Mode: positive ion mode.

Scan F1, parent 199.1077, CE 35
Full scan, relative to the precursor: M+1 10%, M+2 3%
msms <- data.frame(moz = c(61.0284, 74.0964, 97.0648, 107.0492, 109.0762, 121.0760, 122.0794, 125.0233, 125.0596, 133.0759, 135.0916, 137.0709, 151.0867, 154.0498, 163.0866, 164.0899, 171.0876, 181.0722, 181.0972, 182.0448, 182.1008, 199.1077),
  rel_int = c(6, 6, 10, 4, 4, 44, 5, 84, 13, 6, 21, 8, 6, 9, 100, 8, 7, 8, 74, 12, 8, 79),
  annotation = c("C2H5O2+", "C4H12N+", "C6H9O+", "C7H7O+", "C6H9N2+", "C7H9N2+", NA, "C6H5O3+", "C7H9O2+", "C8H9N2+", "C8H11N2+", "C7H9N2O+", "C8H11N2O+", "C7H8NO3+", "C9H11N2O+", NA, NA, NA, "C9H13N2O2+", NA, NA, "C9H15N2O3+ (precursor)"))
Annotation?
Likely formula C9H14N2O3 ([M+H]+, ion C9H15N2O3+). RT = 2.9 min.
Ranked candidates for C9H14N2O3 [M+H]+: 2-Methyl-3-(2',3',4'-trihydroxybutyl)pyrazine, Cc1nccnc1CC(O)C(O)CO: 49%; 4-(6-methylpyrazin-2-yl)butane-1,2,3-triol, Cc1cncc(CC(O)C(O)CO)n1: 18%; none of these: 33%

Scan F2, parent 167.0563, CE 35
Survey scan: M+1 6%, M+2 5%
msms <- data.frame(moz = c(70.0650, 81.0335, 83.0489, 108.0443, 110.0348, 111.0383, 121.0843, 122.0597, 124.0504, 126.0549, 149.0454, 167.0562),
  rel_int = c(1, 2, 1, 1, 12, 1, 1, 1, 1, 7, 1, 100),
  annotation = c(NA, NA, NA, NA, "C4H4N3O+", NA, NA, NA, "C5H6N3O+", NA, "C6H5N4O+", "C6H7N4O2+ (precursor)"))
What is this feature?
Likely formula C6H6N4O2 ([M+H]+, ion C6H7N4O2+). RT = 3.0 min.
Ranked candidates for C6H6N4O2 [M+H]+: 1-Methylxanthine, Cn1c(=O)[nH]c2nc[nH]c2c1=O: 48%; 3-methyl-4H-purine-2,6-dione, CN1C(=O)NC(=O)C2=NC=NC21: 9%; 3-imino-5-methylpyrrolo[3,4-c]pyrazole-4,6-diol, Cn1c(O)c2c(c1O)C(=N)N=N2: 4%; none of these: 39%

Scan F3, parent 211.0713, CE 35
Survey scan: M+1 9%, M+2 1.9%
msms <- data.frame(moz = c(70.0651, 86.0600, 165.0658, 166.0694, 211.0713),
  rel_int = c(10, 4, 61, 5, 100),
  annotation = c("C4H8N+", "C4H8NO+", "C8H9N2O2+", NA, "C9H11N2O4+ (precursor)"))
Which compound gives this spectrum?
Likely formula C9H10N2O4 ([M+H]+, ion C9H11N2O4+). RT = 3.0 min

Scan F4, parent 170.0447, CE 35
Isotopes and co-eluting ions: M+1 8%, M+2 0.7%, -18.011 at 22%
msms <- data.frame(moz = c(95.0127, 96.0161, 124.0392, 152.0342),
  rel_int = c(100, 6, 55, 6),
  annotation = c("C5H3O2+", NA, "C6H6NO2+", "C7H6NO3+"))
Identity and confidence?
N-(2-furoyl)glycine, O=C(O)CNC(=O)c1ccco1; C7H7NO4, [M+H]+. No standard was run. RT = 2.9 min.
Ranked candidates for C7H7NO4 [M+H]+: N-(2-furoyl)glycine, O=C(O)CNC(=O)c1ccco1: 96%; none of these: 4%

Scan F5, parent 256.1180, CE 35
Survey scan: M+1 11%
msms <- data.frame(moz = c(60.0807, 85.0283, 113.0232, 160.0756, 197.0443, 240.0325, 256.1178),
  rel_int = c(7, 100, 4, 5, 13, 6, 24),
  annotation = c("C3H10N+", "C4H5O2+", "C5H5O3+", "C10H10NO+", "C9H9O5+", NA, "C12H18NO5+ (precursor)"))
What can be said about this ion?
The ion is C12H18NO5+. RT = 2.9 min

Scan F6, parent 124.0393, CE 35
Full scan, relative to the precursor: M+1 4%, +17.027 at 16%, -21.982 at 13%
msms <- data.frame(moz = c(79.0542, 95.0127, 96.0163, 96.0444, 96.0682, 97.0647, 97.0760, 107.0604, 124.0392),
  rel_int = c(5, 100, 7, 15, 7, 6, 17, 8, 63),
  annotation = c(NA, "C5H3O2+", NA, "C5H6NO+", NA, NA, NA, NA, "C6H6NO2+ (precursor)"))
Which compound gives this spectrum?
The ion is C6H6NO2+. May be an in-source fragment. RT = 3.0 min

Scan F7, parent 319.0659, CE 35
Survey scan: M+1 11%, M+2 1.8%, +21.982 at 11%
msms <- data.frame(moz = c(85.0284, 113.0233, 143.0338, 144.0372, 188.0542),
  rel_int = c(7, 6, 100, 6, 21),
  annotation = c("C4H5O2+", "C5H5O3+", "C6H7O4+", NA, NA))
Which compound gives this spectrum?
Likely formula C12H14O10 ([M+H]+, ion C12H15O10+). RT = 3.0 min

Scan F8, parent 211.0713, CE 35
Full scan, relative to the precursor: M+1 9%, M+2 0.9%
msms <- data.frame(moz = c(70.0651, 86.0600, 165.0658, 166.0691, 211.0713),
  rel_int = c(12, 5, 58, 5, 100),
  annotation = c("C4H8N+", "C4H8NO+", "C8H9N2O2+", NA, "C9H11N2O4+ (precursor)"))
Which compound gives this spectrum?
Likely formula C9H10N2O4 ([M+H]+, ion C9H11N2O4+). RT = 3.0 min

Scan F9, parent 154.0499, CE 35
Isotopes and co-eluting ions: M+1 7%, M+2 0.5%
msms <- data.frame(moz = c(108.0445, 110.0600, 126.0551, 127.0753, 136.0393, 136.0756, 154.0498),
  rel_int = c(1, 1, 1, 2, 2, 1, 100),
  annotation = c("C6H6NO+", "C6H8NO+", "C6H8NO2+", NA, "C7H6NO2+", NA, "C7H8NO3+ (precursor)"))
Which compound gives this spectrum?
The ion is C7H8NO3+. May be an in-source fragment. RT = 2.9 min

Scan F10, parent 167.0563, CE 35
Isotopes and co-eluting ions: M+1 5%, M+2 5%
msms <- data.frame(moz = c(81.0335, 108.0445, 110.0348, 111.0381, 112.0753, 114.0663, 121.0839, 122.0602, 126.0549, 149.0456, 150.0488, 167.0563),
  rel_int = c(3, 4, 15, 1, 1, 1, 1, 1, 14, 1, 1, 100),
  annotation = c(NA, NA, "C4H4N3O+", NA, NA, NA, NA, NA, NA, "C6H5N4O+", NA, "C6H7N4O2+ (precursor)"))
Identity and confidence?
Likely formula C6H6N4O2 ([M+H]+, ion C6H7N4O2+). RT = 3.0 min.
Ranked candidates for C6H6N4O2 [M+H]+: 1-Methylxanthine, Cn1c(=O)[nH]c2nc[nH]c2c1=O: 48%; 3-methyl-4H-purine-2,6-dione, CN1C(=O)NC(=O)C2=NC=NC21: 9%; 3-imino-5-methylpyrrolo[3,4-c]pyrazole-4,6-diol, Cn1c(O)c2c(c1O)C(=N)N=N2: 4%; none of these: 39%

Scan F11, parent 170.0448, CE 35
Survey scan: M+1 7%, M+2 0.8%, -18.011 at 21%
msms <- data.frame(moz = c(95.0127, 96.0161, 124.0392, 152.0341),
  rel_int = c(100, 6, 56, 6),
  annotation = c("C5H3O2+", NA, "C6H6NO2+", "C7H6NO3+"))
Identity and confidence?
N-(2-furoyl)glycine, O=C(O)CNC(=O)c1ccco1; C7H7NO4, [M+H]+. No standard was run. RT = 3.0 min.
Ranked candidates for C7H7NO4 [M+H]+: N-(2-furoyl)glycine, O=C(O)CNC(=O)c1ccco1: 96%; none of these: 4%

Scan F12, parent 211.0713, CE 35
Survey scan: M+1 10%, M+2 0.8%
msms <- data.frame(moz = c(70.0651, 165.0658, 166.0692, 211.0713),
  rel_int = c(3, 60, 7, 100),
  annotation = c("C4H8N+", "C8H9N2O2+", NA, "C9H11N2O4+ (precursor)"))
What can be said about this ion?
Likely formula C9H10N2O4 ([M+H]+, ion C9H11N2O4+). Likely class: Carboxylic acids and derivatives. RT = 2.9 min

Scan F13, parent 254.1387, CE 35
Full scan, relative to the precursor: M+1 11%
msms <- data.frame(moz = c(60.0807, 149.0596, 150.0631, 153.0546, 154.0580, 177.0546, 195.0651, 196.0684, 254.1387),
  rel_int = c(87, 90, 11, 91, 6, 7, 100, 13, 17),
  annotation = c("C3H10N+", "C9H9O2+", NA, "C8H9O3+", NA, "C10H9O3+", "C10H11O4+", NA, "C13H20NO4+ (precursor)"))
Annotation?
The ion is C13H20NO4+. Likely class: Carboxylic acids and derivatives. RT = 3.0 min

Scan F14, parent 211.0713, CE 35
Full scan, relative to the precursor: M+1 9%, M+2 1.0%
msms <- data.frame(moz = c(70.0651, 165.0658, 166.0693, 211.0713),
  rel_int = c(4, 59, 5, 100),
  annotation = c("C4H8N+", "C8H9N2O2+", NA, "C9H11N2O4+ (precursor)"))
Which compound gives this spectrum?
Likely formula C9H10N2O4 ([M+H]+, ion C9H11N2O4+). RT = 3.0 min

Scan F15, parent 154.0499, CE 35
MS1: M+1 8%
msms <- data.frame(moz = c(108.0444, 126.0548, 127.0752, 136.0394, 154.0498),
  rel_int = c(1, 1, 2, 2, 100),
  annotation = c("C6H6NO+", "C6H8NO2+", NA, "C7H6NO2+", "C7H8NO3+ (precursor)"))
Annotation?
The ion is C7H8NO3+. May be an in-source fragment. RT = 3.0 min

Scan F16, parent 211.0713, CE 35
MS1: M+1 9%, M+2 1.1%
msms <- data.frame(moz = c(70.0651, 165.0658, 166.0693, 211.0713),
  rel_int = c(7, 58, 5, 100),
  annotation = c("C4H8N+", "C8H9N2O2+", NA, "C9H11N2O4+ (precursor)"))
What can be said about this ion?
Likely formula C9H10N2O4 ([M+H]+, ion C9H11N2O4+). Likely class: Carboxylic acids and derivatives. RT = 3.0 min

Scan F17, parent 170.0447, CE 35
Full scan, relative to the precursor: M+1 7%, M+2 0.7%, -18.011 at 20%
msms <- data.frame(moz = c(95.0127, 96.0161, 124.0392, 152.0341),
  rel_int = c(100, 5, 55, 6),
  annotation = c("C5H3O2+", NA, "C6H6NO2+", "C7H6NO3+"))
Which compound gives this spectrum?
N-(2-furoyl)glycine, O=C(O)CNC(=O)c1ccco1; C7H7NO4, [M+H]+. No standard was run. Likely class: Carboxylic acids and derivatives. RT = 2.9 min.
Ranked candidates for C7H7NO4 [M+H]+: N-(2-furoyl)glycine, O=C(O)CNC(=O)c1ccco1: 96%; none of these: 4%

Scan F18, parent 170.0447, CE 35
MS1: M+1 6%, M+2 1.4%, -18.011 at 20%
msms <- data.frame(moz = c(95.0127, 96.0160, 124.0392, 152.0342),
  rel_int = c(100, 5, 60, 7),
  annotation = c("C5H3O2+", NA, "C6H6NO2+", "C7H6NO3+"))
Identity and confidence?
N-(2-furoyl)glycine, O=C(O)CNC(=O)c1ccco1; C7H7NO4, [M+H]+. No standard was run. RT = 3.0 min.
Ranked candidates for C7H7NO4 [M+H]+: N-(2-furoyl)glycine, O=C(O)CNC(=O)c1ccco1: 96%; none of these: 4%

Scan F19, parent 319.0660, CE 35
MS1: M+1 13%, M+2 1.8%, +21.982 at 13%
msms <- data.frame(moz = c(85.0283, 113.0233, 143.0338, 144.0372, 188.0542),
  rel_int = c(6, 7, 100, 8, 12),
  annotation = c("C4H5O2+", "C5H5O3+", "C6H7O4+", NA, NA))
What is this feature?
Likely formula C12H14O10 ([M+H]+, ion C12H15O10+). RT = 3.0 min

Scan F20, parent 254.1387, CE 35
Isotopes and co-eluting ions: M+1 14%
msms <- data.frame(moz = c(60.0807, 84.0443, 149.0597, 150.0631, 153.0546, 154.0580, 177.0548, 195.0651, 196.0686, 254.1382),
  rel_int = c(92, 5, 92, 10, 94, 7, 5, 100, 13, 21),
  annotation = c("C3H10N+", "C4H6NO+", "C9H9O2+", NA, "C8H9O3+", NA, "C10H9O3+", "C10H11O4+", NA, "C13H20NO4+ (precursor)"))
Best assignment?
The ion is C13H20NO4+. Likely class: Carboxylic acids and derivatives. RT = 3.0 min

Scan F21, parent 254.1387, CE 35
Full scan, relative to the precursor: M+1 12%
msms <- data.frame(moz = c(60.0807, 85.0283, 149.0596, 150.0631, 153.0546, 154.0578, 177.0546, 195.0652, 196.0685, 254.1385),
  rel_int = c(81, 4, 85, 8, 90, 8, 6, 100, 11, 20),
  annotation = c("C3H10N+", "C4H5O2+", "C9H9O2+", NA, "C8H9O3+", NA, "C10H9O3+", "C10H11O4+", NA, "C13H20NO4+ (precursor)"))
Identity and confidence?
The ion is C13H20NO4+. Likely class: Carboxylic acids and derivatives. RT = 3.0 min

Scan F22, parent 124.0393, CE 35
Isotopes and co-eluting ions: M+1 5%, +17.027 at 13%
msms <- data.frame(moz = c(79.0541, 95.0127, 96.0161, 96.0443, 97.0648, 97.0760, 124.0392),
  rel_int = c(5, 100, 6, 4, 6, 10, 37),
  annotation = c(NA, "C5H3O2+", NA, "C5H6NO+", NA, NA, "C6H6NO2+ (precursor)"))
Which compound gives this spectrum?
The ion is C6H6NO2+. May be an in-source fragment. RT = 3.0 min

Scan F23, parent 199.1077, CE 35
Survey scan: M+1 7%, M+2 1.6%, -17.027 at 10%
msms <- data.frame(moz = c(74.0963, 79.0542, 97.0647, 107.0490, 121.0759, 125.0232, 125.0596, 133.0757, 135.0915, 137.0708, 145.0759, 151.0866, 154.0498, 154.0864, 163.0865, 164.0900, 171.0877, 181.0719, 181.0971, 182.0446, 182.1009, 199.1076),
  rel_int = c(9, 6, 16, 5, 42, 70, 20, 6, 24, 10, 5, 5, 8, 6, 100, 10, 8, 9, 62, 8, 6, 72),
  annotation = c("C4H12N+", "C6H7+", "C6H9O+", "C7H7O+", "C7H9N2+", "C6H5O3+", "C7H9O2+", "C8H9N2+", "C8H11N2+", "C7H9N2O+", "C9H9N2+", "C8H11N2O+", "C7H8NO3+", "C8H12NO2+", "C9H11N2O+", NA, NA, NA, "C9H13N2O2+", NA, NA, "C9H15N2O3+ (precursor)"))
What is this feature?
Likely formula C9H14N2O3 ([M+H]+, ion C9H15N2O3+). RT = 2.9 min.
Ranked candidates for C9H14N2O3 [M+H]+: 2-Methyl-3-(2',3',4'-trihydroxybutyl)pyrazine, Cc1nccnc1CC(O)C(O)CO: 49%; 4-(6-methylpyrazin-2-yl)butane-1,2,3-triol, Cc1cncc(CC(O)C(O)CO)n1: 18%; none of these: 33%

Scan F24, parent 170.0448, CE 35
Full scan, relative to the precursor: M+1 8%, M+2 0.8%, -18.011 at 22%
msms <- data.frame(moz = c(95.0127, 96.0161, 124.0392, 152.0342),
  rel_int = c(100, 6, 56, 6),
  annotation = c("C5H3O2+", NA, "C6H6NO2+", "C7H6NO3+"))
Which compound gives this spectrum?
N-(2-furoyl)glycine, O=C(O)CNC(=O)c1ccco1; C7H7NO4, [M+H]+. No standard was run. RT = 3.0 min.
Ranked candidates for C7H7NO4 [M+H]+: N-(2-furoyl)glycine, O=C(O)CNC(=O)c1ccco1: 96%; none of these: 4%

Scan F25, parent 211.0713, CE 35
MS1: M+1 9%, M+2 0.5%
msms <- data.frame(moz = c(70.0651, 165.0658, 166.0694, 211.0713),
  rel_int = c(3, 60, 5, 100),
  annotation = c("C4H8N+", "C8H9N2O2+", NA, "C9H11N2O4+ (precursor)"))
Best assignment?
Likely formula C9H10N2O4 ([M+H]+, ion C9H11N2O4+). RT = 2.9 min

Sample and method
Acquired on: Thermo Orbitrap Exploris 480
This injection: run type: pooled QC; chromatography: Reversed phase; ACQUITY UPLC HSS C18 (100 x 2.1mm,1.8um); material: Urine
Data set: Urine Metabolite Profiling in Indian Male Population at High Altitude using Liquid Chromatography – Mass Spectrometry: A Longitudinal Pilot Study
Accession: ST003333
